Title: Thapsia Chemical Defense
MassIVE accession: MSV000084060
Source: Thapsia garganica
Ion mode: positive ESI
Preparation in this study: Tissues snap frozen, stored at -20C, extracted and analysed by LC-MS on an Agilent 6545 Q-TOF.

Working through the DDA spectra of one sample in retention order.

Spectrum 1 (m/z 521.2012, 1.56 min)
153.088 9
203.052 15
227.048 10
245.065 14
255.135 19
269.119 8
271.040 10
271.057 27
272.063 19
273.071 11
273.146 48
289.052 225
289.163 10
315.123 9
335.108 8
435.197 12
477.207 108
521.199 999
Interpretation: Likely formula C24H34O11 ([M+Na]+, ion C24H34NaO11+). (p = 0.94).
Peak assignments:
  203.052: C6H12NaO6+
  245.065: C10H13O7+
  255.135: C15H20NaO2+
  271.040: C9H12NaO8+
  273.071: C13H14NaO5+
  289.052: C9H14NaO9+
  435.197: C21H32NaO8+
  477.207: C23H34NaO9+
  521.199: C24H34NaO11+ (precursor)

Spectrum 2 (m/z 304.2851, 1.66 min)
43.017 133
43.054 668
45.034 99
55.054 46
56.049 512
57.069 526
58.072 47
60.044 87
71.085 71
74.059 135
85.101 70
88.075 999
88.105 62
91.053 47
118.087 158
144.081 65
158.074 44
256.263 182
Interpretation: Ion formula C17H38NO3+; adduct and structure open. Likely class: Organonitrogen compounds. (p = 0.98).
Chance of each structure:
  dodecyl-bis(2-hydroxyethyl)-(hydroxymethyl)azanium, CCCCCCCCCCCC[N+](CO)(CCO)CCO as [M]+ 0.18
  N,N-bis(2-hydroxyethyl)tridecan-1-amine oxide, CCCCCCCCCCCCC[N+]([O-])(CCO)CCO as [M+H]+ 0.05
  CCCCCCCCCCCCO[N+](C)(CCO)CCO as [M]+ (in silico) 0.04
  not listed 0.73
Peak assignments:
  43.017: C2H3O+
  43.054: C3H7+
  45.034: C2H5O+
  55.054: C4H7+
  56.049: C3H6N+
  57.069: C4H9+
  60.044: C2H6NO+
  71.085: C5H11+
  74.059: C3H8NO+
  85.101: C6H13+
  88.075: C4H10NO+
  91.053: C7H7+
  256.263: C16H34NO+

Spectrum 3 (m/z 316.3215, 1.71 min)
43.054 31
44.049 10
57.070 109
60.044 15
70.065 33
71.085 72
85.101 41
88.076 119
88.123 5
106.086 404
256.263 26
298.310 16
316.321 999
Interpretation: Ion formula C19H42NO2+; adduct and structure open. (p = 1.00).
Peak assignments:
  43.054: C3H7+
  57.070: C4H9+
  71.085: C5H11+
  85.101: C6H13+
  256.263: C16H34NO+
  316.321: C19H42NO2+ (precursor)

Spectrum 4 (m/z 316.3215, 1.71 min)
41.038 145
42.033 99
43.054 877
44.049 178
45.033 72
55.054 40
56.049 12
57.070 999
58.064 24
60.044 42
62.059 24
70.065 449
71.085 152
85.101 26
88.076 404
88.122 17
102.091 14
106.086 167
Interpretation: Likely formula C19H41NO2 ([M+H]+, ion C19H42NO2+). (p = 0.94).
Chance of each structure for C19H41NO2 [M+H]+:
  2-[2-hydroxyethyl(pentadecyl)amino]ethanol, CCCCCCCCCCCCCCCN(CCO)CCO 0.44
  2-[2-hydroxyethyl(13-methyltetradecyl)amino]ethanol, CC(C)CCCCCCCCCCCCN(CCO)CCO 0.04
  not listed 0.52
Peak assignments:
  41.038: C3H5+
  42.033: C2H4N+
  43.054: C3H7+
  44.049: C2H6N+
  45.033: C2H5O+
  55.054: C4H7+
  57.070: C4H9+
  60.044: C2H6NO+
  70.065: C4H8N+
  71.085: C5H11+
  88.076: C4H10NO+
  106.086: C4H12NO2+

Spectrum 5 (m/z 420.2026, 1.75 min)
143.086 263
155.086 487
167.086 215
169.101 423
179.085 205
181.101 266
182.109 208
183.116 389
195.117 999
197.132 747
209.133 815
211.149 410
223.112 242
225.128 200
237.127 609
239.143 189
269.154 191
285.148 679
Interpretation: Likely formula C22H26O7 ([M+NH4]+, ion C22H30NO7+). (p = 0.91).
Chance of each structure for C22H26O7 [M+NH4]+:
  C=C1CC23CC1CCC2C12OC(=O)C(C)(C4OC4C1OC(C)=O)C2C3C(=O)OC 0.06
  C=C1CC23CC1(OC(C)=O)CCC2C12CCC(=O)C(C)(C(=O)O1)C2C3C(=O)OC 0.06
  not listed 0.88
Peak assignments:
  143.086: C11H11+
  155.086: C12H11+
  167.086: C13H11+
  169.101: C13H13+
  179.085: C14H11+
  181.101: C14H13+
  182.109: C14H14+•
  183.116: C14H15+
  195.117: C15H15+
  197.132: C15H17+
  209.133: C16H17+
  211.149: C16H19+
  223.112: C16H15O+
  225.128: C16H17O+
  237.127: C17H17O+
  239.143: C17H19O+
  269.154: C18H21O2+
  285.148: C18H21O3+

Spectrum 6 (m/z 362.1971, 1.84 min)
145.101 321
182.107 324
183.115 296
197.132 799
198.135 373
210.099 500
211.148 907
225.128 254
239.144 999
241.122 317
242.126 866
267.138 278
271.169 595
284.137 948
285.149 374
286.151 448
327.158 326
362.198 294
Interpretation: Likely formula C20H24O5 ([M+NH4]+, ion C20H28NO5+). (p = 0.92).
Peak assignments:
  145.101: C11H13+
  183.115: C14H15+
  197.132: C15H17+
  211.148: C16H19+
  225.128: C16H17O+
  239.144: C17H19O+
  241.122: C16H17O2+
  267.138: C18H19O2+
  271.169: C18H23O2+
  285.149: C18H21O3+
  327.158: C20H23O4+
  362.198: C20H28NO5+ (precursor)

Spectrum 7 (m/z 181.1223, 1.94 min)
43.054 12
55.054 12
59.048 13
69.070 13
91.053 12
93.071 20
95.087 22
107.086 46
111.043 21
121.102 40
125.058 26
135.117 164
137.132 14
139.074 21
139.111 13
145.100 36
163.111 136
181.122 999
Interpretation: [M+H]+ of Dihydroactinidiolide (C11H16O2); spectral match. CC1(C)CCCC2(C)OC(=O)C=C12 No standard was run, so an isomer is possible.
Peak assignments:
  43.054: C3H7+
  55.054: C4H7+
  59.048: C3H7O+
  69.070: C5H9+
  91.053: C7H7+
  107.086: C8H11+
  111.043: C6H7O2+
  121.102: C9H13+
  125.058: C7H9O2+
  135.117: C10H15+
  137.132: C10H17+
  139.074: C8H11O2+
  145.100: C11H13+
  163.111: C11H15O+
  181.122: C11H17O2+ (precursor)

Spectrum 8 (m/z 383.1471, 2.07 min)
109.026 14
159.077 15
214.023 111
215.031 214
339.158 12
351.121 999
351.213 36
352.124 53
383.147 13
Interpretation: Likely formula C20H24O6 ([M+Na]+, ion C20H24NaO6+). (p = 0.97).
Peak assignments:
  214.023: C10H7NaO4+•
  215.031: C10H8NaO4+
  351.121: C19H20NaO5+
  383.147: C20H24NaO6+ (precursor)

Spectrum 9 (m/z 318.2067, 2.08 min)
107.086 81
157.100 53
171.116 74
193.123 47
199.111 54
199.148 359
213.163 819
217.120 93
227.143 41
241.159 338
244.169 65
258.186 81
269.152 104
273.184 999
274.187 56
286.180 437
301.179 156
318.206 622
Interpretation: Ion formula C19H28NO3+; adduct and structure open. (p = 0.98).
Peak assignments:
  107.086: C8H11+
  157.100: C12H13+
  171.116: C13H15+
  193.123: C12H17O2+
  199.111: C14H15O+
  199.148: C15H19+
  213.163: C16H21+
  227.143: C16H19O+
  241.159: C17H21O+
  244.169: C16H22NO+
  258.186: C17H24NO+
  269.152: C18H21O2+
  273.184: C18H25O2+
  286.180: C18H24NO2+
  301.179: C19H25O3+
  318.206: C19H28NO3+ (precursor)

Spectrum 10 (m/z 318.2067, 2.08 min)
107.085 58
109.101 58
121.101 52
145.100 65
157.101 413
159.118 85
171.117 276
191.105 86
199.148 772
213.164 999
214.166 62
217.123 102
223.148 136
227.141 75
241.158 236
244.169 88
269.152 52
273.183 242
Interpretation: Tentative composition C19H28NO3+. (p = 0.86).
Peak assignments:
  107.085: C8H11+
  109.101: C8H13+
  121.101: C9H13+
  145.100: C11H13+
  157.101: C12H13+
  171.117: C13H15+
  191.105: C12H15O2+
  199.148: C15H19+
  213.164: C16H21+
  217.123: C14H17O2+
  223.148: C17H19+
  227.141: C16H19O+
  241.158: C17H21O+
  244.169: C16H22NO+
  269.152: C18H21O2+
  273.183: C18H25O2+

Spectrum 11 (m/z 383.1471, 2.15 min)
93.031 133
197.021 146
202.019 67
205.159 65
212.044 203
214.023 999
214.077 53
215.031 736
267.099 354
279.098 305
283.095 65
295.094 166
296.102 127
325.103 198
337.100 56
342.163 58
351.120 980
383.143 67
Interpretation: Likely formula C20H24O6 ([M+Na]+, ion C20H24NaO6+). Likely class: Coumarins and derivatives. (p = 0.97).
Peak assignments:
  93.031: C4H6NaO+
  197.021: C10H6NaO3+
  205.159: C14H21O+
  212.044: C11H9NaO3+•
  214.023: C10H7NaO4+•
  215.031: C10H8NaO4+
  279.098: C16H16NaO3+
  325.103: C17H18NaO5+
  351.120: C19H20NaO5+
  383.143: C20H24NaO6+ (precursor)

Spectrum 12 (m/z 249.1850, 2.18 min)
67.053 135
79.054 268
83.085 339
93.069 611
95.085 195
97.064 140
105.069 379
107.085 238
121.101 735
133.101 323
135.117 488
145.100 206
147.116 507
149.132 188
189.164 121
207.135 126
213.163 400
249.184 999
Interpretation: Ion formula C16H25O2+; adduct and structure open. (p = 1.00).
Peak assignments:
  67.053: C5H7+
  79.054: C6H7+
  83.085: C6H11+
  93.069: C7H9+
  95.085: C7H11+
  97.064: C6H9O+
  105.069: C8H9+
  107.085: C8H11+
  121.101: C9H13+
  133.101: C10H13+
  135.117: C10H15+
  145.100: C11H13+
  147.116: C11H15+
  149.132: C11H17+
  189.164: C14H21+
  213.163: C16H21+
  249.184: C16H25O2+ (precursor)

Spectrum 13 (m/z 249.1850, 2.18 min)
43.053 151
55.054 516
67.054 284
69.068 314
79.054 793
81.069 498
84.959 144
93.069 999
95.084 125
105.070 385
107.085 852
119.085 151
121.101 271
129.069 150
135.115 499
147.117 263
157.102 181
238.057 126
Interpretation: Ion formula C16H25O2+; adduct and structure open. (p = 1.00).
Peak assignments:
  43.053: C3H7+
  55.054: C4H7+
  67.054: C5H7+
  79.054: C6H7+
  81.069: C6H9+
  93.069: C7H9+
  105.070: C8H9+
  107.085: C8H11+
  119.085: C9H11+
  121.101: C9H13+
  129.069: C10H9+
  147.117: C11H15+

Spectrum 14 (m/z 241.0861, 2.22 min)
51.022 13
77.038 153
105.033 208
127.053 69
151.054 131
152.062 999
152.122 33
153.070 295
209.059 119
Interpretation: Methyl 2-benzoylbenzoate, C15H12O3, [M+H]+, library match (level 2). SMILES COC(=O)c1ccccc1C(=O)c1ccccc1.
Peak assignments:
  77.038: C6H5+ phenyl
  105.033: C7H5O+ benzoyl
  127.053: C10H7+
  151.054: C12H7+
  152.062: C12H8+•
  153.070: C12H9+
  209.059: C14H9O2+

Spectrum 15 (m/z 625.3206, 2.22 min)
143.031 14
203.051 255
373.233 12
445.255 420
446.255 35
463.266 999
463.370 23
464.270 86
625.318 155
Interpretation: Likely formula C30H50O12 ([M+Na]+, ion C30H50NaO12+). (p = 0.95).
Chance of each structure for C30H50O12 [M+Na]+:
  CCC=CCC=CCC=CCCCCCCCC(=O)OCC1(OC2OC(CO)C(O)C(O)C2O)OC(CO)C(O)C1O 0.12
  CCC=CCC=CCC=CCCCCCCCC(=O)OCC1OC(CO)(OC2OC(CO)C(O)C(O)C2O)C(O)C1O 0.08
  CCC=CCC=CCC=CCCCCCCCC(=O)OC1C(OC2OC(CO)C(O)C(O)C2O)OC(CO)C(O)C1O 0.06
  CCC=CCC=CCC=CCCCCCCCC(=O)OCC1OC(OC2(CO)OC(CO)C(O)C2O)C(O)C(O)C1O 0.05
  not listed 0.69
Peak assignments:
  203.051: C6H12NaO6+
  445.255: C24H38NaO6+
  463.266: C24H40NaO7+
  625.318: C30H50NaO12+ (precursor)

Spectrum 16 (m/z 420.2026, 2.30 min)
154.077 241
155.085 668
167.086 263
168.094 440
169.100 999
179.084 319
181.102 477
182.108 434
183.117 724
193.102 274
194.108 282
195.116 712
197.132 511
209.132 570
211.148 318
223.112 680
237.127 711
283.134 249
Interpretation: Likely formula C22H26O7 ([M+NH4]+, ion C22H30NO7+). (p = 0.92).
Chance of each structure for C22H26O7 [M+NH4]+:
  C=C1CC23CC1CCC2C12OC(=O)C(C)(C4OC4C1OC(C)=O)C2C3C(=O)OC 0.06
  C=C1CC23CC1(OC(C)=O)CCC2C12CCC(=O)C(C)(C(=O)O1)C2C3C(=O)OC 0.06
  not listed 0.88
Peak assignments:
  154.077: C12H10+•
  155.085: C12H11+
  167.086: C13H11+
  168.094: C13H12+•
  169.100: C13H13+
  179.084: C14H11+
  181.102: C14H13+
  182.108: C14H14+•
  183.117: C14H15+
  193.102: C15H13+
  194.108: C15H14+•
  195.116: C15H15+
  197.132: C15H17+
  209.132: C16H17+
  211.148: C16H19+
  223.112: C16H15O+
  237.127: C17H17O+
  283.134: C18H19O3+

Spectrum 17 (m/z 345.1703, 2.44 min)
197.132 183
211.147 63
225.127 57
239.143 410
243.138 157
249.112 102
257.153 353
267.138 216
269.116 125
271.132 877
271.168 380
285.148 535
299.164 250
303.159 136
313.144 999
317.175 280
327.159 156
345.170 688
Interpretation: Tentative composition C20H25O5+. (p = 0.80).
Peak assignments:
  197.132: C15H17+
  211.147: C16H19+
  225.127: C16H17O+
  239.143: C17H19O+
  243.138: C16H19O2+
  249.112: C14H17O4+
  257.153: C17H21O2+
  267.138: C18H19O2+
  269.116: C17H17O3+
  271.132: C17H19O3+
  271.168: C18H23O2+
  285.148: C18H21O3+
  299.164: C19H23O3+
  303.159: C18H23O4+
  313.144: C19H21O4+
  317.175: C19H25O4+
  327.159: C20H23O4+
  345.170: C20H25O5+ (precursor)

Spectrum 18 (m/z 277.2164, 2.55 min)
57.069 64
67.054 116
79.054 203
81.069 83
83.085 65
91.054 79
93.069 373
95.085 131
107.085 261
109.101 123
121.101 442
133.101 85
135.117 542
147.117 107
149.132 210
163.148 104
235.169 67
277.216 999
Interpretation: Ion formula C18H29O2+; adduct and structure open. Likely class: Fatty Acyls. (p = 1.00).
Peak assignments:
  57.069: C4H9+
  67.054: C5H7+
  79.054: C6H7+
  81.069: C6H9+
  83.085: C6H11+
  91.054: C7H7+
  93.069: C7H9+
  95.085: C7H11+
  107.085: C8H11+
  109.101: C8H13+
  121.101: C9H13+
  133.101: C10H13+
  135.117: C10H15+
  147.117: C11H15+
  149.132: C11H17+
  163.148: C12H19+
  235.169: C15H23O2+
  277.216: C18H29O2+ (precursor)

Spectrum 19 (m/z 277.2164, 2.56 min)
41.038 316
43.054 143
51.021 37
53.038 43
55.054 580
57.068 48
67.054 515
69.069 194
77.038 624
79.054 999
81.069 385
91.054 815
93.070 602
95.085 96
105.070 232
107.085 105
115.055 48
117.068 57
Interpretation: Ion formula C18H29O2+; adduct and structure open. (p = 1.00).
Peak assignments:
  41.038: C3H5+
  43.054: C3H7+
  53.038: C4H5+
  55.054: C4H7+
  67.054: C5H7+
  69.069: C5H9+
  77.038: C6H5+
  79.054: C6H7+
  81.069: C6H9+
  91.054: C7H7+
  93.070: C7H9+
  95.085: C7H11+
  105.070: C8H9+
  107.085: C8H11+
  115.055: C9H7+
  117.068: C9H9+

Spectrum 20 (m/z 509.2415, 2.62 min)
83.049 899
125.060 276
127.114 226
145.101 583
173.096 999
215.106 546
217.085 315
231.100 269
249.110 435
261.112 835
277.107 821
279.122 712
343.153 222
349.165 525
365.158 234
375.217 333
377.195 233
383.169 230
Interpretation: Likely formula C26H36O10 ([M+H]+, ion C26H37O10+). (p = 0.94).
Peak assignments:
  83.049: C5H7O+
  125.060: C7H9O2+
  145.101: C11H13+
  173.096: C12H13O+
  215.106: C14H15O2+
  217.085: C13H13O3+
  231.100: C14H15O3+
  249.110: C14H17O4+
  261.112: C15H17O4+
  277.107: C15H17O5+
  279.122: C15H19O5+
  343.153: C20H23O5+
  349.165: C19H25O6+
  365.158: C19H25O7+
  375.217: C22H31O5+
  377.195: C21H29O6+
  383.169: C19H27O8+

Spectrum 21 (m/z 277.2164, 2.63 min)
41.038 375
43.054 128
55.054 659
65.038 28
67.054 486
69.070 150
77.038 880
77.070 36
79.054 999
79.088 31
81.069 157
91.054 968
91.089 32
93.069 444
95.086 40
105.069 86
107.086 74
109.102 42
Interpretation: Ion formula C18H29O2+; adduct and structure open. (p = 1.00).
Peak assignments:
  41.038: C3H5+
  43.054: C3H7+
  55.054: C4H7+
  67.054: C5H7+
  69.070: C5H9+
  77.038: C6H5+
  79.054: C6H7+
  81.069: C6H9+
  91.054: C7H7+
  93.069: C7H9+
  95.086: C7H11+
  105.069: C8H9+
  107.086: C8H11+
  109.102: C8H13+

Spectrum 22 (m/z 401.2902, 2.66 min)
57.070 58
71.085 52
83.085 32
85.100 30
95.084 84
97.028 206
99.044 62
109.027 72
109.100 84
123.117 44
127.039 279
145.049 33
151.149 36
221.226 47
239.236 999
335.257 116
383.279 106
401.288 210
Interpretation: Ion formula C22H41O6+; adduct and structure open. (p = 1.00).
Peak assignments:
  57.070: C4H9+
  71.085: C5H11+
  95.084: C7H11+
  97.028: C5H5O2+
  99.044: C5H7O2+
  109.027: C6H5O2+
  109.100: C8H13+
  123.117: C9H15+
  127.039: C6H7O3+
  221.226: C16H29+
  239.236: C16H31O+
  335.257: C21H35O3+
  383.279: C22H39O5+
  401.288: C22H41O6+ (precursor)

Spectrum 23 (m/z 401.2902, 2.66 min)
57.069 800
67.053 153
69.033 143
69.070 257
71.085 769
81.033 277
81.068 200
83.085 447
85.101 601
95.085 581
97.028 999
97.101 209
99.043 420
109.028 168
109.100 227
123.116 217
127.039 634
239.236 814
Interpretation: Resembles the [M+H]+ spectrum of a known compound (CCCCCCCCCCCCCCCC(=O)OCC(O)c1oc(O)c(O)c1O, m/z 415.2690); the precursor differs by +H2 -O. (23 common, 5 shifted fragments) So [M+H]+ of C22H40O6. Suggests a carbonyl reduced to CH2. The formula is firmer than the structure.
Peak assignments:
  57.069: C4H9+
  67.053: C5H7+
  69.033: C4H5O+
  69.070: C5H9+
  71.085: C5H11+
  81.033: C5H5O+
  81.068: C6H9+
  83.085: C6H11+
  85.101: C6H13+
  95.085: C7H11+
  97.028: C5H5O2+
  97.101: C7H13+
  99.043: C5H7O2+
  109.100: C8H13+
  123.116: C9H15+
  127.039: C6H7O3+
  239.236: C16H31O+

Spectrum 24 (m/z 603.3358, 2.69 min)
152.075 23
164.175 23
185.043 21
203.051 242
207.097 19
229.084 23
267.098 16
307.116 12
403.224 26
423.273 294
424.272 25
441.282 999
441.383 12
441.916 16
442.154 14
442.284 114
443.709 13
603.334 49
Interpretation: Likely formula C28H52O12 ([M+Na]+, ion C28H52NaO12+). (p = 0.98).
Peak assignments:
  203.051: C6H12NaO6+
  423.273: C22H40NaO6+
  441.282: C22H42NaO7+
  603.334: C28H52NaO12+ (precursor)

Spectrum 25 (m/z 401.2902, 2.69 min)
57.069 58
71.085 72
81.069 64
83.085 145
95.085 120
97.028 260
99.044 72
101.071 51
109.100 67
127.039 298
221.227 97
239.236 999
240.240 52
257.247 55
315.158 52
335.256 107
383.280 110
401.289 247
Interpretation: Ion formula C22H41O6+; adduct and structure open. (p = 1.00).
Peak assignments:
  57.069: C4H9+
  71.085: C5H11+
  81.069: C6H9+
  83.085: C6H11+
  95.085: C7H11+
  97.028: C5H5O2+
  99.044: C5H7O2+
  109.100: C8H13+
  127.039: C6H7O3+
  221.227: C16H29+
  239.236: C16H31O+
  257.247: C16H33O2+
  335.256: C21H35O3+
  383.280: C22H39O5+
  401.289: C22H41O6+ (precursor)

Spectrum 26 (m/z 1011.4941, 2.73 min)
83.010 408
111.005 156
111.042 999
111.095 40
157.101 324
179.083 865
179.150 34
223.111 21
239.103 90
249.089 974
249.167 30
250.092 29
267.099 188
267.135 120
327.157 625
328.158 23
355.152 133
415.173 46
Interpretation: No annotation.

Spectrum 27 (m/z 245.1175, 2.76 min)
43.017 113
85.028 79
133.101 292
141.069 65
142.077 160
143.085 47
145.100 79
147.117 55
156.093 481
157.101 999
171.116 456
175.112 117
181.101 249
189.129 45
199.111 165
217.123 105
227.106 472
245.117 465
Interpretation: Ion formula C15H17O3+; adduct and structure open. (p = 1.00).
Peak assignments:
  43.017: C2H3O+
  85.028: C4H5O2+
  133.101: C10H13+
  141.069: C11H9+
  142.077: C11H10+•
  143.085: C11H11+
  145.100: C11H13+
  147.117: C11H15+
  156.093: C12H12+•
  157.101: C12H13+
  171.116: C13H15+
  175.112: C12H15O+
  181.101: C14H13+
  199.111: C14H15O+
  217.123: C14H17O2+
  227.106: C15H15O2+
  245.117: C15H17O3+ (precursor)

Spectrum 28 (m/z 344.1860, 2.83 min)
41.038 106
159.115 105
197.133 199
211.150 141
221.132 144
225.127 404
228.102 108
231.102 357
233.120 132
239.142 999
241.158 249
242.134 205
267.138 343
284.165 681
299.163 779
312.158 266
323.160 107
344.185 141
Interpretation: Ion formula C20H26NO4+; adduct and structure open. (p = 1.00).
Peak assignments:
  41.038: C3H5+
  197.133: C15H17+
  221.132: C17H17+
  225.127: C16H17O+
  228.102: C14H14NO2+
  231.102: C14H15O3+
  233.120: C17H15N+•
  239.142: C17H19O+
  241.158: C17H21O+
  267.138: C18H19O2+
  284.165: C18H22NO2+
  299.163: C19H23O3+
  312.158: C19H22NO3+
  344.185: C20H26NO4+ (precursor)

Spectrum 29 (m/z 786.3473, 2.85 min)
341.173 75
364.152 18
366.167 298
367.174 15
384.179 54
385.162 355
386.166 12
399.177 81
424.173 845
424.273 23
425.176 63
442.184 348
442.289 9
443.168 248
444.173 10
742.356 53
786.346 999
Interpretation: Not annotated.
